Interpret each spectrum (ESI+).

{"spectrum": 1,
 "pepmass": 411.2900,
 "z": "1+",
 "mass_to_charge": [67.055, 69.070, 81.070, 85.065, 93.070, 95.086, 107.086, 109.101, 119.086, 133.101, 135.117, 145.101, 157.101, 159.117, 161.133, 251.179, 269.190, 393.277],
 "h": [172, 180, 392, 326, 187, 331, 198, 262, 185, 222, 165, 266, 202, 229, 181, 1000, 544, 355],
 "ion": ["C5H7+", "C5H9+", "C6H9+", "C5H9O+", "C7H9+", "C7H11+", "C8H11+", "C8H13+", "C9H11+", "C10H13+", "C10H15+", "C11H13+", "C12H13+", "C12H15+", "C12H17+", "C19H23+", "C19H25O+", ""]}
Annotation: The ion is C27H39O3+. tR 5.2 min.

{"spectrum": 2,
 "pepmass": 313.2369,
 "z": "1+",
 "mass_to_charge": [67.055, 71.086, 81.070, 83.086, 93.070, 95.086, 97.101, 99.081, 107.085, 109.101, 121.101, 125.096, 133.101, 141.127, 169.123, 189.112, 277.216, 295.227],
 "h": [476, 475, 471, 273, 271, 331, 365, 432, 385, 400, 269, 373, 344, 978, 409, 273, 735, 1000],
 "ion": ["C5H7+", "C5H11+", "C6H9+", "C6H11+", "C7H9+", "C7H11+", "C7H13+", "C6H11O+", "C8H11+", "C8H13+", "C9H13+", "C8H13O+", "C10H13+", "C9H17O+", "C10H17O2+", "", "C18H29O2+ (2 H2O lost)", "C18H31O3+ (H2O lost)"]}
Annotation: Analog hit: FA 18:3;O | [M+H]+ | delta +18.0106 | +H2O. That gives C18H33O4+. Reads as water added: a hydrated form, or a less dehydrated ion of the same compound. Treat the relationship as a lead only. tR 4.8 min.

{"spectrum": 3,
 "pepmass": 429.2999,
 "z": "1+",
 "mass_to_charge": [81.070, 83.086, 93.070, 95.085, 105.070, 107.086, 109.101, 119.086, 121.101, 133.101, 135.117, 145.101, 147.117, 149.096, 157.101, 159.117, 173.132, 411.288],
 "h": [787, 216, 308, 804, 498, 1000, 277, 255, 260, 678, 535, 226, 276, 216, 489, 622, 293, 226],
 "ion": ["C6H9+", "C6H11+", "C7H9+", "C7H11+", "C8H9+", "C8H11+", "C8H13+", "C9H11+", "C9H13+", "C10H13+", "C10H15+", "C11H13+", "C11H15+", "C10H13O+", "C12H13+", "C12H15+", "C13H17+", ""]}
Annotation: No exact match. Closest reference: Methyl glycyrrhetinate, COC(=O)C1(C)CCC2(C)CCC3(C)C(=CC(=O)C4C5(C)CCC(O)C(C)(C)C5CCC43C)C2C1 ([M+H]+ 485.3625), shifted by -56.0626 (-C4H8). That gives C27H40O4 ([M+H]+). The scaffold is a hypothesis. tR 4.9 min.

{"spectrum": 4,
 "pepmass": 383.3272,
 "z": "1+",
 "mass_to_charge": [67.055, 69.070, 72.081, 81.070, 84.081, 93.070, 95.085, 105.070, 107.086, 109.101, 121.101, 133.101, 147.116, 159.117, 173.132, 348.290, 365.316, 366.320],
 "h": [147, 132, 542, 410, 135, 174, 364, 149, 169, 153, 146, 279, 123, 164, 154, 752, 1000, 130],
 "ion": ["C5H7+", "C5H9+", "C4H10N+", "C6H9+", "C5H10N+", "C7H9+", "C7H11+", "C8H9+", "C8H11+", "C8H13+", "C9H13+", "C10H13+", "C11H15+", "C12H15+", "C13H17+", "C22H38NO2+ (H2O + NH3 lost)", "C22H41N2O2+ (H2O lost)", ""]}
Annotation: Ion C22H43N2O3+, likely [M+H]+ of C22H42N2O3; structure open. tR 4.6 min.

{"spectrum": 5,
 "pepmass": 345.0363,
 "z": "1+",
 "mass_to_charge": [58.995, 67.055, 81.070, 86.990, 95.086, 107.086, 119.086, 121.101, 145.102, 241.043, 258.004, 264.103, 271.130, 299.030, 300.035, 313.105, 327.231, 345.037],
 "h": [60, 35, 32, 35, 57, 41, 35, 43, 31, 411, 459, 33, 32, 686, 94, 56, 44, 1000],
 "ion": ["C2H3S+", "C5H7+", "", "C3H3OS+", "", "", "", "", "", "C13H9N2OS+", "C13H8NOS2+ (C3H5NO2 lost)", "", "", "C15H11N2OS2+ (CH2O2 lost)", "", "", "", "precursor"]}
Annotation: Ion C16H13N2O3S2+, likely [M+H]+ of C16H12N2O3S2; structure open. tR 5.0 min.
Candidates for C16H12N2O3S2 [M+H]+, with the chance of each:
  O=C(O)C1CSC(C2=NC3=CC(C=c4cc(O)ccc4=C3)S2)=N1 (8%)
  COc1ccc2c(ccc3nc(C4=NC(C(=O)O)CS4)sc32)c1 (in silico) (5%)
  other (87%)

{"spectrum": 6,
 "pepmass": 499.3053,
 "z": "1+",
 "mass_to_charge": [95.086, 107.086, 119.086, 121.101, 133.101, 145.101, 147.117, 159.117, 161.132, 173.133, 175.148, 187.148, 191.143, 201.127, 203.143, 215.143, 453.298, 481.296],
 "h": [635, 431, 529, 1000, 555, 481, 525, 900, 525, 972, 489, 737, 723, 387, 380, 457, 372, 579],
 "ion": ["C7H11+", "C8H11+", "C9H11+", "C9H13+", "C10H13+", "C11H13+", "C11H15+", "C12H15+", "C12H17+", "C13H17+", "C13H19+", "C14H19+", "C13H19O+", "C14H17O+", "C14H19O+", "C15H19O+", "", "C30H41O5+ (H2O lost)"]}
Annotation: The ion is C30H43O6+. Likely class: Prenol lipids. tR 5.0 min.

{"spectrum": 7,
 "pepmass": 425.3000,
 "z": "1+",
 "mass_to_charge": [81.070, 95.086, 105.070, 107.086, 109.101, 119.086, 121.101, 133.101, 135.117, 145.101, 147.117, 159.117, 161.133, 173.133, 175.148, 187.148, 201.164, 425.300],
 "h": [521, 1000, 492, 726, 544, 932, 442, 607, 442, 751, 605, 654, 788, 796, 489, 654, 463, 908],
 "ion": ["C6H9+", "C7H11+", "C8H9+", "C8H11+", "C8H13+", "C9H11+", "C9H13+", "C10H13+", "C10H15+", "C11H13+", "C11H15+", "C12H15+", "C12H17+", "C13H17+", "C13H19+", "C14H19+", "C15H21+", "precursor"]}
Annotation: Ion C23H41N2O5+; neutral C23H40N2O5, RDBE 5; structure open. tR 4.7 min.

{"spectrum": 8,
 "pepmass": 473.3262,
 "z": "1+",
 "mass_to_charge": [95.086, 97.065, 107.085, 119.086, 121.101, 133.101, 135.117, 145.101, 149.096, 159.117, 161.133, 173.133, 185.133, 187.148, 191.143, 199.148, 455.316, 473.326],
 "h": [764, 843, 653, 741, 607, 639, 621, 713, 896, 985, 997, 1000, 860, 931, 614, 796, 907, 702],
 "ion": ["C7H11+", "", "C8H11+", "C9H11+", "C9H13+", "C10H13+", "C10H15+", "C11H13+", "", "C12H15+", "C12H17+", "C13H17+", "C14H17+", "C14H19+", "C13H19O+", "C15H19+", "C29H43O4+ (H2O lost)", "precursor"]}
Annotation: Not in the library, but it fragments like ilexgeninA (CC1CCC2(C(=O)O)CCC3(C)C(=CCC4C5(C)CCC(O)C(C)(C(=O)O)C5CCC43C)C2C1(C)O) offset by -30.0106 = -CH2O. Formula C29H44O5, [M+H]+. The scaffold is a hypothesis. tR 4.9 min.

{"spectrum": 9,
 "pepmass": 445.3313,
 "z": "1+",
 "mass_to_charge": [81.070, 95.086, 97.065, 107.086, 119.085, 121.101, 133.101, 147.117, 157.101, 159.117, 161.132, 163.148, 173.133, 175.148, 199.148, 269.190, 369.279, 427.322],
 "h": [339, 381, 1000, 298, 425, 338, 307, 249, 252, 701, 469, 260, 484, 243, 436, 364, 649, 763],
 "ion": ["C6H9+", "C7H11+", "", "C8H11+", "C9H11+", "C9H13+", "C10H13+", "C11H15+", "C12H13+", "C12H15+", "C12H17+", "", "C13H17+", "C13H19+", "C15H19+", "C19H25O+", "C25H37O2+ (C3H8O2 lost)", "C28H43O3+ (H2O lost)"]}
Annotation: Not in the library, but it fragments like 9-acetyl-17-hydroxy-10,14-dimethyl-20-oxahexacyclo[11.9.0.0<2,10>.0<4,9>.0<14, 19>.0<19,21>]docosane (CC(=O)C12CCCCC1CC1C3CC4OC45CC(O)CCC5(C)C3CCC12C) offset by +58.0419 = +C3H6O. Likely C28H44O4, observed as [M+H]+. Treat the relationship as a lead only. tR 4.9 min.

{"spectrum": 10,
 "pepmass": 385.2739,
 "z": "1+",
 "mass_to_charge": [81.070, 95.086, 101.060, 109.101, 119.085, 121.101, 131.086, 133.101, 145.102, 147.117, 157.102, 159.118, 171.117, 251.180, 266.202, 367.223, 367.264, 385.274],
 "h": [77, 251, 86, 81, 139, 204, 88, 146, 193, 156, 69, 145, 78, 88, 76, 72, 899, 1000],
 "ion": ["C6H9+", "C7H11+", "C5H9O2+", "C8H13+", "C9H11+", "C9H13+", "C10H11+", "C10H13+", "C11H13+", "C11H15+", "C12H13+", "C12H15+", "C13H15+", "", "", "", "C25H35O2+ (H2O lost)", "precursor"]}
Annotation: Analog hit: Muricholic acid | CC(CCC(=O)O)C1CCC2C3C(O)C(O)C4CC(O)CCC4(C)C3CCC12C | [M+H-2H2O]+ | delta +12.0000 | +C. That gives C25H37O3+. The scaffold is a hypothesis. tR 5.0 min.

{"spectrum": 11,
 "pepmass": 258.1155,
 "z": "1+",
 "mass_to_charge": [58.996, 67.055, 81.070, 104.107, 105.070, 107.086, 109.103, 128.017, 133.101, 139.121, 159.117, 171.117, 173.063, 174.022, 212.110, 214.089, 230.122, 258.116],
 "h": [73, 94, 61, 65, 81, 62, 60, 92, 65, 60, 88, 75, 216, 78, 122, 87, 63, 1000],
 "ion": ["C2H3S+", "C5H7+", "C6H9+", "C5H14NO+", "C8H9+", "C8H11+", "", "C5H6NOS+", "C10H13+", "", "C12H15+ (H5NO3S lost)", "", "C8H13O2S+ (C4H7NO lost)", "C6H8NO3S+ (C6H12 lost)", "C11H18NOS+ (CH2O2 lost)", "C10H16NO2S+ (C2H4O lost)", "C11H20NO2S+ (CO lost)", "precursor"]}
Annotation: Level 4: C12H20NO3S+. tR 4.9 min.

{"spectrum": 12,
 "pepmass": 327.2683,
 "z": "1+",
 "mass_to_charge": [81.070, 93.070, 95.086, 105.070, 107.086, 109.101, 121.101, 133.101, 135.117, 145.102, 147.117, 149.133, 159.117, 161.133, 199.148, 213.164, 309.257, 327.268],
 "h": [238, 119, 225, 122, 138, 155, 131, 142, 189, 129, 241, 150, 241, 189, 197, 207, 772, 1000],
 "ion": ["C6H9+", "C7H9+", "C7H11+", "C8H9+", "C8H11+", "C8H13+", "C9H13+", "C10H13+", "C10H15+", "C11H13+", "C11H15+", "C11H17+", "C12H15+", "C12H17+", "C15H19+", "C16H21+", "C23H33+ (H2O lost)", "precursor"]}
Annotation: Level 3: related to the [M+H-2H2O]+ ion of Lithocholic acid, CC(CCC(=O)O)C1CCC2C3CCC4CC(O)CCC4(C)C3CCC12C, with -CH2 (-14.0157 Da). That gives C23H35O+. The scaffold is a hypothesis. tR 4.5 min.

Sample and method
Organism or sample type: Mus musculus
Acquired on: Q Exactive
Latitude and longitude as deposited: 42.06 N, 87.67 W
Material: stool
Treatment: MV
Time: post stress
Extract: methanol-water (1:1)
Method: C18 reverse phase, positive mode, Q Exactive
Strain: C57BL/6N
Sleep: ad libitum
Data set: ONR Primary - Stool
Keywords: sleep, GNPS, ONR, Stool, Metabolomics
